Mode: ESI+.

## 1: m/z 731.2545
93.070 (538) C7H9+
107.086 (230) C8H11+
121.101 (999) C9H13+
149.096 (588) C10H13O+
167.108 (167) C10H15O2+
307.059 (305) C18H11O5+
311.151 (223) C16H23O6+
325.071 (287) C18H13O6+
337.070 (443) C19H13O6+
361.071 (223) C21H13O6+
379.082 (277) C21H15O7+
391.081 (865) C22H15O7+
409.093 (275) C22H17O8+
503.169 (224) C29H27O8+
527.169 (396)
545.180 (196)
557.180 (404)
575.192 (548)
593.202 (547) C32H33O11+ (loss of C4H10O5)
623.212 (169) C33H35O12+ (loss of C3H8O4)
647.212 (298) C35H35O12+ (loss of CH8O4)
677.228 (173)
Interpretation: Likely formula C36H42O16 ([M+H]+, ion C36H43O16+). It comes off at 292 s.

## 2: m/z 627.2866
85.029 (65) C4H5O2+
91.040 (42) C3H7O3+
147.117 (65) C11H15+
165.127 (94) C11H17O+
229.143 (90) C12H21O4+
267.159 (433) C15H23O4+
285.170 (999) C15H25O5+
303.050 (432) C15H11O7+
Interpretation: Composition C27H47O16+; not identified further. It comes off at 299 s.

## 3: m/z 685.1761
121.029 (400) C7H5O2+
127.039 (80) C6H7O3+
139.039 (120) C7H7O3+
283.082 (147) C13H15O7+
325.071 (210) C18H13O6+
337.072 (145) C19H13O6+
355.080 (189) C19H15O7+
379.081 (450) C21H15O7+
391.081 (226) C22H15O7+
409.092 (999) C22H17O8+
427.103 (380) C22H19O9+
445.095 (91)
475.106 (98)
481.114 (72) C25H21O10+
499.107 (196) C21H23O14+ (loss of C12H10O2)
511.122 (75) C26H23O11+ (loss of C7H10O5)
529.117 (229) C22H25O15+ (loss of C11H8O)
547.126 (116) C29H23O11+ (loss of C4H10O5)
565.136 (137) C29H25O12+ (loss of C4H8O4)
595.144 (78) C30H27O13+ (loss of C3H6O3)
619.143 (223) C32H27O13+ (loss of CH6O3)
649.153 (189) C33H29O14+ (loss of 2 H2O)
Interpretation: Likely formula C33H32O16 ([M+H]+, ion C33H33O16+). Class: Flavonoids. It comes off at 303 s.
Ranked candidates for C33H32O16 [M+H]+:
O=C(OC1C(c2c(O)c(C3OCC(O)C(O)C3O)c(O)c3c(=O)cc(-c4ccc(O)cc4)oc23)OC(CO)C(O)C1O)c1ccc(O)cc1 (in silico), p=0.08
O=C(OC1C(c2c(O)c(C3OCC(O)C(O)C3O)c3oc(-c4ccc(O)cc4)cc(=O)c3c2O)OC(CO)C(O)C1O)c1ccc(O)cc1 (in silico), p=0.04
something else, p=0.88

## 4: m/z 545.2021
85.029 (53) C4H5O2+
137.060 (348) C8H9O2+
161.060 (463) C10H9O2+
199.075 (129) C13H11O2+
259.075 (80) C18H11O2+
263.107 (70) C18H15O2+
291.101 (999) C19H15O3+
323.127 (526) C20H19O4+
Interpretation: Composition C28H33O11+; not identified further. Class: 2-arylbenzofuran flavonoids. It comes off at 308 s.

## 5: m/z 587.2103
379.100 (602) C16H20NaO9+
587.211 (999) C28H36NaO12+ (precursor)
Interpretation: Composition C28H36NaO12+; not identified further. It comes off at 309 s.
Ranked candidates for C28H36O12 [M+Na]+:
COc1cc(C=CC(=O)OCC2OC(OCCC=CCC3C(=O)CCC3CC(=O)O)C(O)C(O)C2O)ccc1O, p=0.22
C=CC1C(OC2OC(CO)C(O)C(O)C2O)OC=C2C(=O)OC(CC(=O)CC(O)CCc3ccc(O)cc3)CC21, p=0.12
something else, p=0.66

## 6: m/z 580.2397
82.899 (55)
137.060 (202) C8H9O2+
161.060 (601) C10H9O2+
199.076 (53) C13H11O2+
203.179 (59) C15H23+
207.066 (57) C11H11O4+
208.068 (41)
235.793 (41)
291.101 (787) C19H15O3+
309.112 (482) C19H17O4+
311.125 (41)
323.127 (999) C20H19O4+
332.279 (46)
336.769 (46)
341.138 (765) C20H21O5+
429.063 (40)
510.256 (41)
Interpretation: Likely formula C28H34O12 ([M+NH4]+, ion C28H38NO12+). Class: 2-arylbenzofuran flavonoids. It comes off at 309 s.
Ranked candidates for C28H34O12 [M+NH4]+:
COc1cc(C2Oc3c(OC)cc(C=CCO)cc3C2COC(C)=O)ccc1OC1OC(CO)C(O)C(O)C1O (in silico), p=0.13
something else, p=0.87

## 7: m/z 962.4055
136.076 (602) C8H10NO+
159.091 (369) C10H11N2+
169.076 (231) C11H9N2+
181.097 (264) C9H13N2O2+
188.070 (292) C11H10NO2+
205.097 (272) C11H13N2O2+
314.150 (427) C17H20N3O3+
342.144 (343)
451.198 (577)
477.213 (363)
479.193 (852)
496.222 (209)
505.208 (999)
507.187 (429)
522.234 (470)
550.230 (440)
578.225 (451)
642.255 (233)
659.281 (300)
687.278 (539)
713.293 (277)
758.314 (396)
Interpretation: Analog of Legumenin (CC(C)C1NC(=O)C2NC(=O)C(Cc3ccc(O)cc3)NC(=O)C3CCCN3C(=O)C3CC(Oc4ccc(cc4)CC(NC1=O)C(=O)NC(C(C)O)C(=O)NC(C(=O)O)Cc1cn2c2ccccc12)C(=O)N3); mass difference -30.0106, -CH2O. Formula C49H55N9O12, [M+H]+. The scaffold is a hypothesis. It comes off at 317 s.

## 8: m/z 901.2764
175.039 (90) C10H7O3+
207.065 (999) C11H11O4+
351.108 (66) C17H19O8+
353.102 (315) C20H17O6+
515.155 (161) C26H27O11+
721.211 (361) C37H37O15+ (loss of C6H12O6)
Interpretation: Likely formula C43H48O21 ([M+H]+, ion C43H49O21+). Class: Cinnamic acids and derivatives. It comes off at 321 s.

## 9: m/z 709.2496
137.060 (164) C8H9O2+
161.059 (41) C10H9O2+
175.039 (160) C10H7O3+
175.075 (69) C11H11O2+
207.065 (999) C11H11O4+
279.102 (47) C18H15O3+
291.102 (44) C19H15O3+
311.128 (133) C19H19O4+
323.128 (81) C20H19O4+
351.107 (57) C17H19O8+
Interpretation: Composition C37H41O14+; not identified further. Class: 2-arylbenzofuran flavonoids. It comes off at 322 s.

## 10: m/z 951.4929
301.090 (119) C11H18NaO8+
385.113 (40)
415.123 (77)
459.110 (53)
477.122 (797) C17H26NaO14+
497.363 (37) C32H49O4+
747.336 (68)
951.492 (999) C47H76NaO18+ (precursor)
Interpretation: Likely formula C47H76O18 ([M+Na]+, ion C47H76NaO18+). It comes off at 349 s.
Ranked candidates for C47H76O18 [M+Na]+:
CC1OC(OC2C(OC3C(OC4CCC5(C)C(CCC6(C)C5CC=C5C7CC(C)(CO)CC(O)C7(C)CCC56C)C4(C)CO)OC(C(=O)O)C(O)C3O)OCC(O)C2O)C(O)C(O)C1O, p=0.20
CC1OC(OC2C(OC3C(OC4CCC5(C)C(CCC6(C)C5CC=C5C7CC(C)(C)C(O)C(O)C7(C)CCC56C)C4(C)CO)OC(C(=O)O)C(O)C3O)OCC(O)C2O)C(O)C(O)C1O, p=0.03
something else, p=0.77

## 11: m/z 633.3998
95.086 (282) C7H11+
109.101 (310) C8H13+
135.117 (226) C10H15+
141.018 (388) C6H5O4+
147.117 (206) C11H15+
149.133 (250) C11H17+
159.117 (220) C12H15+
161.132 (260) C12H17+
163.148 (252) C12H19+
175.148 (286) C13H19+
177.164 (281) C13H21+
187.148 (398) C14H19+
189.164 (383) C14H21+
191.179 (324) C14H23+
201.164 (340) C15H21+
203.180 (312) C15H23+
205.159 (249)
215.180 (319) C16H23+
217.195 (224) C16H25+
219.174 (265) C15H23O+
421.346 (999)
439.357 (930) C30H47O2+ (loss of C6H10O7)
Interpretation: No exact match. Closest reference: a known compound, CC(=O)OCC1(C)C(OC(C)=O)CCC2(C)CC3CCC4=C(CC(=O)C5C4(C)CCC(OC(C)=O)C5(C)C)CC3(C)CC21 ([M+H]+ 599.3942), shifted by +34.0055 (+H2O2). So [M+H]+ of C36H56O9. The scaffold is a hypothesis. It comes off at 350 s.

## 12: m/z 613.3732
95.086 (64) C7H11+
109.101 (61) C8H13+
119.086 (45) C9H11+
121.101 (41) C9H13+
133.101 (65) C10H13+
135.116 (44) C10H15+
147.117 (56) C11H15+
149.133 (49) C11H17+
173.132 (41) C13H17+
175.149 (66) C13H19+
187.148 (51) C14H19+
189.164 (81) C14H21+
231.174 (47) C16H23O+
235.169 (41) C15H23O2+
289.216 (58) C19H29O2+
419.332 (133) C30H43O+ (loss of C6H10O7)
425.342 (47) C29H45O2+ (loss of C7H8O6)
437.341 (999) C30H45O2+ (loss of C6H8O6)
455.352 (751) C30H47O3+ (loss of C6H6O5)
595.364 (118) C36H51O7+ (loss of H2O)
613.373 (867) C36H53O8+ (precursor)
Interpretation: Composition C36H53O8+; not identified further. It comes off at 352 s.

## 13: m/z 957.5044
437.341 (218) C30H45O2+
455.352 (999) C30H47O3+
473.362 (390) C30H49O4+
613.373 (61) C36H53O8+
631.384 (86) C36H55O9+
649.394 (42) C36H57O10+
Interpretation: Likely formula C48H76O19 ([M+H]+, ion C48H77O19+). It comes off at 353 s.
Ranked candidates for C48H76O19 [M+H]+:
CC1OC(OC2C(OC3C(OC4CCC5(C)C(CCC6(C)C5CC=C5C7CC(C)(C)CC(O)C7(C)CC(=O)C56C)C4(C)CO)OC(C(=O)O)C(O)C3O)OC(CO)C(O)C2O)C(O)C(O)C1O, p=0.07
CC1OC(OC2C(OC3C(OC4CCC5(C)C(CCC6(C)C5C(=O)C=C5C7CC(C)(C)CC(O)C7(C)CCC56C)C4(C)CO)OC(C(=O)O)C(O)C3O)OC(CO)C(O)C2O)C(O)C(O)C1O, p=0.04
something else, p=0.89

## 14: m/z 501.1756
123.044 (586) C7H7O2+
147.044 (69) C9H7O2+
205.086 (292) C12H13O3+
217.086 (59) C13H13O3+
339.123 (999) C20H19O5+ (loss of C6H10O5)
501.175 (178) C26H29O10+ (precursor)
Interpretation: Composition C26H29O10+; not identified further. Class: Isoflavonoids. It comes off at 370 s.

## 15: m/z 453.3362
95.086 (91) C7H11+
107.086 (77) C8H11+
109.102 (125) C8H13+
121.101 (69) C9H13+
133.101 (79) C10H13+
147.117 (84) C11H15+
149.132 (69) C11H17+
161.133 (80) C12H17+
173.132 (81) C13H17+
175.148 (67) C13H19+
187.148 (102) C14H19+
189.164 (202) C14H21+
201.163 (126) C15H21+
203.143 (76)
203.180 (79) C15H23+
205.159 (107) C14H21O+
229.159 (99) C16H21O+
233.154 (82)
247.169 (103) C16H23O2+
299.201 (93)
435.326 (267) C30H43O2+ (loss of H2O)
453.336 (999) C30H45O3+ (precursor)
Interpretation: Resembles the [M+H-H2O]+ spectrum of Asiatic Acid (CC1CCC2(C(=O)O)CCC3(C)C(=CCC4C5(C)CC(O)C(O)C(C)(CO)C5CCC43C)C2C1C, m/z 471.3469); the precursor differs by -H2O. Ion formula C30H45O3+. The scaffold is a hypothesis. It comes off at 374 s.

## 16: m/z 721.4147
95.086 (137) C7H11+
109.101 (135) C8H13+
135.117 (82) C10H15+
141.018 (443) C6H5O4+
149.133 (95) C11H17+
161.133 (84) C12H17+
163.148 (85) C12H19+
177.164 (172) C13H21+
189.164 (166) C14H21+
191.179 (99) C14H23+
201.164 (188) C15H21+
203.179 (311) C15H23+
215.179 (92) C16H23+
217.195 (226) C16H25+
229.195 (96) C17H25+
243.211 (122) C18H27+
255.211 (77) C19H27+
269.226 (77) C20H29+
365.320 (125) C27H41+
405.351 (332) C30H45+
423.362 (999) C30H47O+
581.385 (89) C36H53O6+ (loss of C3H8O6)
Interpretation: Composition C39H61O12+; not identified further. It comes off at 386 s.

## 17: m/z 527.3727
95.086 (425) C7H11+
107.086 (162) C8H11+
109.102 (260) C8H13+
121.101 (167) C9H13+
123.117 (143) C9H15+
133.101 (148) C10H13+
135.117 (311) C10H15+
149.133 (185) C11H17+
161.133 (175) C12H17+
163.148 (159) C12H19+
175.148 (183) C13H19+
177.164 (213) C13H21+
189.164 (286) C14H21+
201.164 (229) C15H21+
203.179 (430) C15H23+
215.179 (191) C16H23+
217.195 (201) C16H25+
229.195 (300) C17H25+
257.226 (233) C19H29+
269.226 (173) C20H29+
333.206 (170) C20H29O4+ (loss of C13H22O)
423.362 (999) C30H47O+ (loss of C3H4O4)
Interpretation: Composition C33H51O5+; not identified further. It comes off at 386 s.

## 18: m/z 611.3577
95.086 (221) C7H11+
107.085 (149) C8H11+
109.101 (215) C8H13+
133.101 (121) C10H13+
135.117 (222) C10H15+
147.117 (125) C11H15+
149.132 (134) C11H17+
173.132 (154) C13H17+
187.148 (137) C14H19+
189.163 (375) C14H21+
201.164 (277) C15H21+
247.169 (127) C16H23O2+
259.169 (494) C17H23O2+
273.185 (142) C18H25O2+
285.185 (144) C19H25O2+
287.199 (153) C19H27O2+
299.200 (239) C20H27O2+
313.216 (178) C21H29O2+
327.231 (125) C22H31O2+
435.326 (999) C30H43O2+ (loss of C6H8O6)
453.337 (132) C30H45O3+ (loss of C6H6O5)
611.363 (306) C36H51O8+ (precursor)
Interpretation: Composition C36H51O8+; not identified further. It comes off at 389 s.

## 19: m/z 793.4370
71.050 (128) C4H7O+
83.050 (210) C5H7O+
85.029 (442) C4H5O2+
109.102 (155) C8H13+
111.044 (413) C6H7O2+
129.055 (236) C6H9O3+
135.117 (106) C10H15+
141.018 (412) C6H5O4+
149.133 (100) C11H17+
159.029 (151) C6H7O5+
189.164 (126) C14H21+
201.163 (97) C15H21+
247.170 (143) C16H23O2+
259.170 (207) C17H23O2+
287.075 (107) C12H15O8+
287.202 (104) C19H27O2+
305.086 (174) C12H17O9+
395.295 (124) C27H39O2+
423.324 (216)
435.325 (999) C30H43O2+
453.335 (675) C30H45O3+
747.413 (160)
Interpretation: Composition C42H65O14+; not identified further. It comes off at 390 s.

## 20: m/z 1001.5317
85.029 (230) C4H5O2+
95.086 (54) C7H11+
109.101 (65) C8H13+
129.055 (107) C6H9O3+
141.018 (199) C6H5O4+
147.065 (55) C6H11O4+
159.028 (58) C6H7O5+
163.148 (43) C12H19+
177.164 (72) C13H21+
189.164 (58) C14H21+
201.164 (73) C15H21+
203.179 (124) C15H23+
217.195 (76) C16H25+
229.195 (60) C17H25+
243.210 (53) C18H27+
257.226 (46) C19H29+
365.320 (70) C27H41+
405.351 (230) C30H45+
423.362 (999) C30H47O+
481.367 (44) C32H49O3+
581.380 (91)
599.398 (45)
Interpretation: Likely formula C50H80O20 ([M+H]+, ion C50H81O20+). It comes off at 391 s.

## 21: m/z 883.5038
83.050 (83) C5H7O+
85.029 (191) C4H5O2+
109.101 (59) C8H13+
111.044 (135) C6H7O2+
129.055 (114) C6H9O3+
141.018 (195) C6H5O4+
147.066 (49) C6H11O4+
159.029 (62) C6H7O5+
177.164 (83) C13H21+
189.164 (63) C14H21+
201.164 (96) C15H21+
203.179 (107) C15H23+
215.179 (48) C16H23+
217.195 (110) C16H25+
243.211 (55) C18H27+
257.225 (44) C19H29+
305.086 (77) C12H17O9+
365.320 (61) C27H41+
405.352 (200) C30H45+
423.362 (999) C30H47O+
581.384 (82) C36H53O6+
599.394 (48) C36H55O7+
Interpretation: Likely formula C46H74O16 ([M+H]+, ion C46H75O16+). Class: Prenol lipids. It comes off at 397 s.

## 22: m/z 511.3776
95.086 (274) C7H11+
109.101 (260) C8H13+
123.117 (157) C9H15+
135.117 (167) C10H15+
149.132 (193) C11H17+
161.132 (161) C12H17+
163.148 (206) C12H19+
175.148 (153) C13H19+
177.163 (195) C13H21+
187.148 (165) C14H19+
189.164 (244) C14H21+
201.164 (395) C15H21+
203.179 (338) C15H23+
215.179 (224) C16H23+
217.195 (222) C16H25+
421.346 (544) C30H45O+ (loss of C3H6O3)
423.362 (999) C30H47O+ (loss of C3H4O3)
490.734 (315)
493.368 (200) C33H49O3+ (loss of H2O)
499.739 (465)
500.239 (166)
511.376 (920) C33H51O4+ (precursor)
Interpretation: Composition C33H51O4+; not identified further. Class: Prenol lipids. It comes off at 397 s.

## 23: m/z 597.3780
95.086 (81) C7H11+
109.102 (126) C8H13+
121.101 (69) C9H13+
149.132 (69) C11H17+
163.148 (82) C12H19+
175.148 (86) C13H19+
177.164 (222) C13H21+
187.148 (80) C14H19+
189.164 (190) C14H21+
201.164 (65) C15H21+
203.180 (71) C15H23+
213.164 (61) C16H21+
215.179 (112) C16H23+
227.179 (68) C17H23+
245.190 (102) C17H25O+
253.196 (61) C19H25+
267.211 (57) C20H27+
271.206 (115) C19H27O+
403.336 (302) C30H43+ (loss of C6H10O7)
421.346 (386) C30H45O+ (loss of C6H8O6)
579.368 (644) C36H51O6+ (loss of H2O)
597.379 (999) C36H53O7+ (precursor)
Interpretation: Composition C36H53O7+; not identified further. It comes off at 398 s.

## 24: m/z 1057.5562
85.029 (159) C4H5O2+
95.086 (58) C7H11+
97.029 (62) C5H5O2+
109.101 (86) C8H13+
115.039 (100) C5H7O3+
129.055 (97) C6H9O3+
133.050 (64) C5H9O4+
141.018 (112) C6H5O4+
147.065 (59) C6H11O4+
177.164 (75) C13H21+
189.164 (74) C14H21+
201.164 (102) C15H21+
203.179 (122) C15H23+
215.179 (53) C16H23+
217.195 (123) C16H25+
229.195 (49) C17H25+
243.210 (47) C18H27+
365.320 (66) C27H41+
405.351 (250) C30H45+
423.362 (999) C30H47O+
581.384 (88)
599.395 (51) C36H55O7+
Interpretation: Composition C53H85O21+; not identified further. It comes off at 399 s.

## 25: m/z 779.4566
85.029 (320) C4H5O2+
95.086 (145) C7H11+
109.101 (220) C8H13+
111.045 (156) C6H7O2+
129.055 (154) C6H9O3+
133.101 (110) C10H13+
135.117 (109) C10H15+
141.018 (654) C6H5O4+
145.049 (171) C6H9O4+
159.029 (229) C6H7O5+
163.060 (190) C6H11O5+
163.148 (125) C12H19+
177.163 (230) C13H21+
189.164 (152) C14H21+
191.180 (112) C14H23+
203.180 (202) C15H23+
229.195 (142) C17H25+
305.086 (110) C12H17O9+
405.352 (346) C30H45+
421.346 (576) C30H45O+
423.362 (999) C30H47O+
439.356 (620) C30H47O2+
Interpretation: Composition C42H67O13+; not identified further. It comes off at 399 s.

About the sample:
Species: Apios americana
MS platform: Orbitrap Fusion
Run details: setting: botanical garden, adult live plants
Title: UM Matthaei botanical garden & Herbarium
Keywords: Plant peptides
